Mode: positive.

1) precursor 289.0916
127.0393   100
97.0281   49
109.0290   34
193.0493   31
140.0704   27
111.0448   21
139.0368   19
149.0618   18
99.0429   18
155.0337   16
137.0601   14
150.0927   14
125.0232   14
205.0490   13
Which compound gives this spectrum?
The ion is C12H17O8+. Retention 23 s.
Assigned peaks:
97.0281: C5H5O2+
109.0290: C6H5O2+
111.0448: C6H7O2+
125.0232: C6H5O3+
127.0393: C6H7O3+
137.0601: C8H9O2+
155.0337: C7H7O4+
193.0493: C10H9O4+ loss of C2H8O4
205.0490: C11H9O4+ loss of CH8O4

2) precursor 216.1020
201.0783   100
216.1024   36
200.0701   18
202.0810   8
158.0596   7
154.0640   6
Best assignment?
Ion C13H14NO2+, likely [M+H]+ of C13H13NO2; structure open. Retention 55 s.
Assigned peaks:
158.0596: C10H8NO+ loss of C3H6O
200.0701: C12H10NO2+ loss of CH4
201.0783: C12H11NO2+•
216.1024: C13H14NO2+ (precursor)

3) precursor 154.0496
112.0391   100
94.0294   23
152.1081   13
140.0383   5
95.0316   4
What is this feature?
Ion C7H8NO3+, likely [M+H]+ of C7H7NO3; structure open. Retention 91 s.
Assigned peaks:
94.0294: C5H4NO+ loss of C2H4O2
112.0391: C5H6NO2+ loss of C2H2O

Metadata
Source given for the study: food metagenome
Mass spectrometer: maXis
This injection: material: coffee; method: C18 reversed-phase UHPLC, maXis Impact, positive mode; extract: ethanol
Data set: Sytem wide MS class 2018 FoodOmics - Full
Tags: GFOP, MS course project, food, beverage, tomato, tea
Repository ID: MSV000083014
